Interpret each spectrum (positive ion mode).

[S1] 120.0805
103.0540 100 C8H7+ (loss of NH3)
91.0539 32 C7H7+ (loss of CH3N)
120.0805 16 C8H10N+ precursor
104.0562 16
118.0644 16
77.0379 13 C6H5+ (loss of C2H5N)
102.0469 12 C8H6+•
ID: Ion formula C8H10N+; adduct and structure open. Retention time: 28 s.

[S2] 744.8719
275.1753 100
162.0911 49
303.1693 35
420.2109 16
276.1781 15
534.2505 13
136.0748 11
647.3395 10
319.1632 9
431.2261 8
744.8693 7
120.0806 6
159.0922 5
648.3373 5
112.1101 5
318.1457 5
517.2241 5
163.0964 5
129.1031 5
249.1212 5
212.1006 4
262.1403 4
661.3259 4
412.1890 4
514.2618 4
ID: No confident match or formula. Retention time: 224 s.

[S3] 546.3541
546.3525 100
156.0770 95 C6H10N3O2+
110.0714 34 C5H8N3+
528.3422 13 C30H46N3O5+ (loss of H2O)
510.3335 11 C30H44N3O4+ (loss of 2 H2O)
529.3423 9
468.3050 6 C24H42N3O6+ (loss of C6H6)
157.0790 6
511.3372 5
ID: Ion C30H48N3O6+, likely [M+H]+ of C30H47N3O6; structure open. Likely class: Steroids and steroid derivatives. Retention time: 233 s.
Candidates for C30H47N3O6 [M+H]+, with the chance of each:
- His-CA, CC(CCC(=O)NC(Cc1cnc[nH]1)C(=O)O)C1CCC2C3C(O)CC4CC(O)CCC4(C)C3CC(O)C12C: 14%
- His-bMCA, CC(CCC(=O)NC(Cc1cnc[nH]1)C(=O)O)C1CCC2C3C(O)C(O)C4CC(O)CCC4(C)C3CCC12C (in silico): 8%
- other: 78%

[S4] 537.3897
537.3888 100 C30H53N2O6+ precursor
501.3680 47 C30H49N2O4+ (loss of 2 H2O)
147.1127 42 C6H15N2O2+
519.3787 37 C30H51N2O5+ (loss of H2O)
130.0863 28 C6H12NO2+
129.1016 27 C6H13N2O+
502.3713 17
483.3582 15 C30H47N2O3+ (loss of 3 H2O)
520.3795 14
337.2515 13
84.0810 9 C5H10N+
484.3568 7
319.2418 6
159.1158 5 C12H15+
161.1334 4
148.1156 4
199.1465 3
338.2568 3
175.1098 3
175.1460 3
211.1499 3
503.3724 3
131.0900 2
177.1266 2 C12H17O+
355.2639 2
183.1040 2
135.1171 2 C10H15+
213.1638 2 C16H21+
ID: Ion C30H53N2O6+, likely [M+H]+ of C30H52N2O6; structure open. Likely class: Steroids and steroid derivatives. Retention time: 235 s.

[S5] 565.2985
221.1281 100 C12H17N2O2+
306.1444 83 C15H20N3O4+
249.1230 48 C13H17N2O3+
377.1820 23 C18H25N4O5+
189.1230 16 C8H17N2O3+
222.1311 15
307.1482 14
205.0958 13
349.1874 11 C17H25N4O4+
120.0805 10 C8H10N+
276.1340 10 C14H18N3O3+
157.1323 6
242.1491 6 C11H20N3O3+
288.1333 6 C15H18N3O3+
176.1070 5 C11H14NO+
250.1263 5
378.1848 5
359.1710 5 C18H23N4O4+
177.1032 5
ID: Ion C26H41N6O8+, likely [M+H]+ of C26H40N6O8; structure open. Likely class: Polypeptides. Retention time: 183 s.

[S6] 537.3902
537.3895 100 C30H53N2O6+ precursor
501.3682 35 C30H49N2O4+ (loss of 2 H2O)
519.3793 32 C30H51N2O5+ (loss of H2O)
147.1126 19 C6H15N2O2+
129.1024 17 C6H13N2O+
502.3728 15
130.0857 13 C6H12NO2+
483.3574 13 C30H47N2O3+ (loss of 3 H2O)
520.3778 11
337.2531 8
183.1041 7 C13H13N+•
319.2423 5
148.1152 5
175.1118 3 C12H15O+
484.3596 3
182.0983 3
338.2552 3
227.1417 2 C16H19O+
301.2109 2 C15H29N2O4+
135.1165 2 C10H15+
161.1353 2
185.1347 2
503.3685 2
355.2603 2
159.1167 2 C12H15+
84.0797 2 C5H10N+
323.2345 2
239.1798 2 C18H23+
ID: Ion C30H53N2O6+, likely [M+H]+ of C30H52N2O6; structure open. Likely class: Steroids and steroid derivatives. Retention time: 234 s.

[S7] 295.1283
120.0799 100 C8H10N+
231.1114 13 C13H15N2O2+ (loss of CH2O2 + H2O)
186.0911 12 C12H12NO+
166.0840 10
199.0728 9
132.0799 7 C9H10N+
121.0860 7
187.0934 7
147.0448 5
204.1023 5 C12H14NO2+ (loss of C2H5NO3)
193.0733 5
150.0542 5 C8H8NO2+
116.0686 5
169.0356 5
181.0678 4
165.0559 4
181.1072 4
110.0974 4
137.0602 4 C8H9O2+
192.0988 4
241.0659 4
ID: Ion C14H19N2O5+, likely [M+H]+ of C14H18N2O5; structure open. Likely class: Carboxylic acids and derivatives. Retention time: 57 s.
Candidates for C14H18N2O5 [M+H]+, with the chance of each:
- Glutamylphenylalanine, NC(CCC(=O)NC(Cc1ccccc1)C(=O)O)C(=O)O: 38%
- CC(=O)NC(CO)C(=O)NC(Cc1ccccc1)C(=O)O: 4%
- other: 58%

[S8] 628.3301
415.2185 100 C18H31N4O7+
284.1238 63 C12H18N3O5+
186.1227 29 C8H16N3O2+
155.0816 28 C7H11N2O2+
416.2216 22
243.1324 17 C9H17N5O3+•
256.1285 13 C11H18N3O4+
397.2114 9
214.1217 9 C14H16NO+
302.1420 7
187.0732 7 C8H7N6+
369.2036 7
141.1014 7 C7H13N2O+
285.1267 7
156.0798 6 C11H10N+
262.1448 6
244.1331 6
197.1260 6
261.1424 5
127.0856 5 C6H11N2O+
318.1660 5
625.0400 4
187.1261 4
319.1693 4 C22H23O2+
ID: Ion C27H46N7O10+, likely [M+H]+ of C27H45N7O10; structure open. Retention time: 172 s.
Candidates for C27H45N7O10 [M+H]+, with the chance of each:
- CCC(C)C(NC(=O)C(CCC(=O)O)NC(=O)CNC(=O)C1CCCN1C(=O)C(NC(=O)C(N)CC(N)=O)C(C)C)C(=O)O (in silico): 8%
- CC(C)CC(NC(=O)C(CCC(=O)O)NC(=O)CNC(=O)C1CCCN1C(=O)C(NC(=O)C(N)CC(N)=O)C(C)C)C(=O)O (in silico): 3%
- other: 89%

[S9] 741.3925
371.1714 100
557.2713 62 C27H37N6O7+
284.1392 61 C16H18N3O2+
256.1427 45 C13H16N6+•
187.1076 37 C8H15N2O3+
274.1397 35
555.2939 29
372.1738 21
558.2751 16
442.2095 16
353.1600 16
242.1122 14 C10H16N3O4+
254.1113 13
282.1809 11 C14H24N3O3+
527.2966 10
556.2951 10
424.1964 9
285.1411 9
185.0930 9
741.3958 8 C36H53N8O9+ precursor
539.2637 7
159.0912 7 C10H11N2+
257.1446 7
301.1658 6 C16H21N4O2+
185.1282 6 C9H17N2O2+
125.0707 6 C6H9N2O+
537.2786 6
343.1750 5
ID: Ion C36H53N8O9+, likely [M+H]+ of C36H52N8O9; structure open. Likely class: Polypeptides. Retention time: 216 s.
Candidates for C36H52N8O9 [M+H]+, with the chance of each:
- CCC(C)C(NC(=O)C(C)N)C(=O)N1CCCC1C(=O)NC(Cc1c[nH]c2ccccc12)C(=O)NC(CO)C(=O)N1CCCC1C(=O)NC(C)C(=O)O (in silico): 12%
- other: 88%

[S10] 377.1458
243.0873 100 C12H11N4O2+ from *n1c2nc(=O)nc(O)c-2nc2cc(C)c(C)cc21
377.1466 26 C17H21N4O6+ precursor
172.0854 18
216.0767 12
244.0916 9
200.0819 4 C11H10N3O+
ID: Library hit: Riboflavin; C17H20N4O6; [M+H]+; Cc1cc2nc3c(O)nc(=O)nc-3n(CC(O)C(O)C(O)CO)c2cc1C. Stereochemistry is not determined. (Pteridines and derivatives). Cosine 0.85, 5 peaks. Retention time: 166 s.

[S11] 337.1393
146.0607 100 C9H8NO+
188.0708 90 C11H10NO2+
144.0806 35 C10H10N+
118.0675 29
229.0966 28 C13H13N2O2+
142.0506 26 C6H8NO3+
183.0914 23 C12H11N2+
156.0784 21
130.0653 21 C9H8N+
302.0987 19
170.0588 18 C11H8NO+
168.0791 15
132.0803 15 C9H10N+
273.1245 15
189.0719 12
184.0772 12
210.0910 11 C14H12NO+
212.0744 10
180.0786 9
186.0919 9 C12H12NO+
228.1028 8
182.0957 8 C13H12N+
147.0631 7
181.0632 7
143.0542 7
146.0978 7
159.0934 7
200.1030 7
ID: Ion C16H21N2O6+, likely [M+H]+ of C16H20N2O6; structure open. Retention time: 54 s.
Candidates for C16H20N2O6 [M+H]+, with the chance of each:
- NC(Cc1cn(C2OCC(O)C(O)C2O)c2ccccc12)C(=O)O: 11%
- NC(Cc1cn(C2OC(CO)C(O)C2O)c2ccccc12)C(=O)O (in silico): 9%
- O=C(O)C1Cc2c([nH]c3ccccc23)C(C(O)C(O)C(O)CO)N1: 8%
- NC(Cc1c(C2OCC(O)C(O)C2O)[nH]c2ccccc12)C(=O)O: 7%
- other: 65%

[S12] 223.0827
153.0404 100 C5H5N4O2+ (loss of C4H6O)
154.0246 64 C5H4N3O3+ (loss of C4H7N)
136.0145 60
110.0341 35 C4H4N3O+
223.0833 9 C9H11N4O3+ precursor
136.0499 8 C6H6N3O+ (loss of C3H5NO2)
137.0454 8 C5H5N4O+ (loss of C4H6O2)
154.0595 7
137.0144 5
132.0797 5
135.0295 5 C5H3N4O+ (loss of C4H8O2)
152.0584 5
155.0258 5
ID: Ion C9H11N4O3+, likely [M+H]+ of C9H10N4O3; structure open. Likely class: Imidazopyrimidines. Retention time: 27 s.

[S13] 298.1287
234.1125 100 C13H16NO3+ (loss of CH2O2 + H2O)
120.0798 38 C8H10N+
262.1071 33 C14H16NO4+ (loss of 2 H2O)
132.0812 27 C9H10N+
130.0656 25 C9H8N+
216.1022 24 C13H14NO2+ (loss of CH6O4)
235.1153 20
156.0810 20 C11H10N+
131.0579 20
144.0806 19 C10H10N+
198.0918 15 C13H12NO+
103.0540 11 C8H7+
134.0980 10
91.0542 9 C7H7+
280.1178 9 C14H18NO5+ (loss of H2O)
162.0900 8
105.0708 7
121.0835 7
170.0946 6
174.0909 6 C11H12NO+
263.1127 6
87.0311 6
107.0486 5 C7H7O+
129.0686 5
244.0963 5 C14H14NO3+ (loss of 3 H2O)
180.0815 4 C13H10N+
217.1079 4
172.0754 4 C11H10NO+
ID: Ion C14H20NO6+, likely [M+H]+ of C14H19NO6; structure open. Likely class: Carboxylic acids and derivatives. Retention time: 31 s.
Candidates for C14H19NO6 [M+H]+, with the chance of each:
- O=C(O)C(Cc1ccccc1)NCC1(O)OCC(O)C1O: 28%
- O=CC(NC(Cc1ccccc1)C(=O)O)C(O)C(O)CO (in silico): 5%
- O=C(O)C(Cc1ccccc1)N=CC(O)C(O)C(O)CO (in silico): 3%
- other: 64%

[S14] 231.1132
158.0959 100 C11H12N+ (loss of C2H3NO2)
143.0725 90 C10H9N+•
168.0796 50 C12H10N+ (loss of CH5NO2)
130.0638 23
156.0811 19 C11H10N+ (loss of C2H5NO2)
169.0868 16
159.1015 14
144.0786 14
167.0742 12
154.0664 10
157.0903 8
146.0595 7 C9H8NO+ (loss of C4H7NO)
131.0692 7
170.0921 6
117.0572 6
147.0618 5
118.0642 5 C8H8N+
115.0563 4
107.0475 4
172.0915 4
ID: Neutral formula C13H14N2O2 ([M+H]+); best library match Tetrahydroharman-3-carboxylic acid, SMILES CC1NC(C(=O)O)Cc2c1[nH]c1ccccc21. Compound class: Harmala alkaloids. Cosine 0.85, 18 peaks. Retention time: 99 s.

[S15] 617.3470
501.3709 100 C27H53N2O4S+
519.3777 80 C30H51N2O5+ (loss of H2O4S)
502.3724 31
483.3600 27 C27H51N2O3S+
520.3839 24
337.2536 23
319.2415 12
484.3577 10
540.0005 10
213.1258 9
147.1130 9 C6H15N2O2+
503.3687 6 C26H51N2O7+
478.0009 6
558.0161 5
233.1671 5 C11H25N2OS+
229.1366 5 C11H21N2OS+
130.0845 5
136.0769 5
327.1338 5 C18H19N2O4+
227.1744 4 C12H23N2O2+
197.1175 4 C11H17O3+
355.2600 4
393.9644 4
ID: Ion C30H53N2O9S+, likely [M+H]+ of C30H52N2O9S; structure open. Likely class: Steroids and steroid derivatives. Retention time: 252 s.
Candidates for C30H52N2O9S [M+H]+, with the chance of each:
- CC(CCC(=O)NC(CCCCN)C(=O)O)C1CCC2C3C(O)CC4CC(OS(=O)(=O)O)CCC4(C)C3CC(O)C12C (in silico): 11%
- other: 89%

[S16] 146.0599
117.0569 100 C8H7N+•
91.0543 91 C7H7+ (loss of C2HNO)
118.0643 55 C8H8N+ (loss of CO)
92.0574 8
119.0676 7
89.0364 7
90.0463 6
ID: Ion formula C9H8NO+; adduct and structure open. Retention time: 188 s.

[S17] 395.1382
204.0435 100
395.1394 86 C17H23N4O5S+ precursor
156.0102 66 C6H6NO2S+
124.0866 48 C6H10N3+
99.0457 33
108.0443 33 C6H6NO+
272.0584 30 C11H14NO5S+
186.0320 26 C6H8N3O2S+
208.0975 16
213.1122 12
224.0934 12
205.0433 12 C10H9N2OS+
206.0852 11
192.1025 11 C11H14NO2+
206.0385 9 C9H8N3OS+
279.0881 8
93.0561 8
117.0539 7 C5H9O3+
239.1289 7 C14H15N4+
210.1123 7 C11H16NO3+
179.0597 7
215.1288 7 C12H15N4+
240.0831 7 C15H14NS+
174.0946 6 C8H16NOS+
226.0815 6 C9H12N3O4+
151.0536 6
92.0471 6
110.0576 6
ID: Ion C17H23N4O5S+, likely [M+H]+ of C17H22N4O5S; structure open. Likely class: Benzene and substituted derivatives. Retention time: 162 s.
Candidates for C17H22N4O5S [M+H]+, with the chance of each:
- Cc1cc(C)nc(NS(=O)(=O)c2ccc(NC3CC(O)C(CO)O3)cc2)n1 (in silico): 17%
- other: 83%

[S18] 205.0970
118.0647 100 C8H8N+ from *c1c[nH]c2ccccc12
146.0597 70 C9H8NO+ (loss of C2H5NO)
143.0726 59 C10H9N+•
144.0797 38 C10H10N+ (loss of CH3NO2)
132.0804 30 C9H10N+ from *Cc1c[nH]c2ccccc12
142.0648 26 C10H8N+ (loss of CH5NO2)
115.0540 24 C9H7+ (loss of C2H6N2O2)
170.0599 20 C11H8NO+ (loss of H2O + NH3)
130.0646 19 C9H8N+ indolylmethyl (quinolinium)
117.0579 18 C8H7N+•
159.0912 10 C10H11N2+ tryptophan immonium
119.0678 10
188.0710 9 C11H10NO2+ (loss of NH3)
91.0542 8 C7H7+
147.0632 7
145.0840 5
116.0580 4
ID: [M+H]+ of Tryptophan (C11H12N2O2); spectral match. c1cccc2[nH]cc(CC(N)C(=O)O)c12. Compound class: Organoheterocyclic compounds / Indoles and derivatives. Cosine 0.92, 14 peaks. Retention time: 47 s.

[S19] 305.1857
146.0959 100 C10H12N+
192.1022 50 C11H14NO2+
120.0801 18 C8H10N+
147.0993 18
193.1027 11
129.0667 7
229.1331 6 C14H17N2O+ (loss of C3H8O2)
86.0965 5 C5H12N+
107.0507 5
121.0885 5
183.1027 4
105.0671 4
103.0567 4
159.0841 4
180.1011 4 C10H14NO2+
ID: Ion C17H25N2O3+, likely [M+H]+ of C17H24N2O3; structure open. Likely class: Carboxylic acids and derivatives. Retention time: 213 s.
Candidates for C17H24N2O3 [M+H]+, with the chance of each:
- CC(NC(Cc1ccccc1)C(=O)O)C(=O)NC1CCCC1 (in silico): 18%
- other: 82%

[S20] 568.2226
197.1183 100 C8H18FO4+
198.1222 18
196.1119 12
ID: Formula C26H27F2N9O4 ([M+H]+), rings plus double bonds: 17. No structure assigned. Retention time: 210 s.

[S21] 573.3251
256.1642 100
171.1481 98 C9H19N2O+
229.1190 89 C11H13N6+
129.0667 61
199.1445 59 C10H19N2O2+
357.1767 50 C15H25N4O6+
102.0543 34 C4H8NO2+
183.1116 33 C9H15N2O2+
173.0898 31
327.1984 29 C10H27N6O6+
258.1123 29 C15H16NO3+
201.0891 28 C11H11N3O+•
247.1294 28 C11H15N6O+
172.1494 26
118.0860 25 C5H12NO2+
157.0937 23
299.2102 21 C17H25N5+•
456.2394 21
230.1195 20
200.1407 17
573.3203 17 C25H45N6O9+ precursor
375.1884 16 C17H29NO8+•
228.1299 13 C5H18N5O5+
101.0704 12 C4H9N2O+
337.1316 12
329.1832 11 C16H27NO6+•
129.1007 11
280.0969 11 C17H14NO3+
ID: Ion C25H45N6O9+, likely [M+H]+ of C25H44N6O9; structure open. Likely class: Carboxylic acids and derivatives. Retention time: 154 s.
Candidates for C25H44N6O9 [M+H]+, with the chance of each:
- CC(NC(=O)CNC(=O)C(NC(=O)C(N)C(C)C)C(C)C)C(=O)NC(CCC(=O)O)C(=O)NC(C(=O)O)C(C)C (in silico): 11%
- other: 89%

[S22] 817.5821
355.2629 100 C24H35O2+
373.2731 54 C24H37O3+
356.2664 26
374.2770 13
337.2524 11 C24H33O+
159.1166 5 C12H15+
ID: Ion formula C48H81O10+; adduct and structure open. Likely class: Steroids and steroid derivatives. Retention time: 289 s.
Candidates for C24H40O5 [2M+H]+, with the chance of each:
- cholic acid, CC(CCC(=O)O)C1CCC2C3C(O)CC4CC(O)CCC4(C)C3CC(O)C12C: 30%
- other: 70%

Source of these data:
Organism or sample type: Mus musculus
MS platform: impact
Health: healthy
Method: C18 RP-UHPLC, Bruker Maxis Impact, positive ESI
Extract: methanol-water (1:1)
Material: caecum tissue
Dataset: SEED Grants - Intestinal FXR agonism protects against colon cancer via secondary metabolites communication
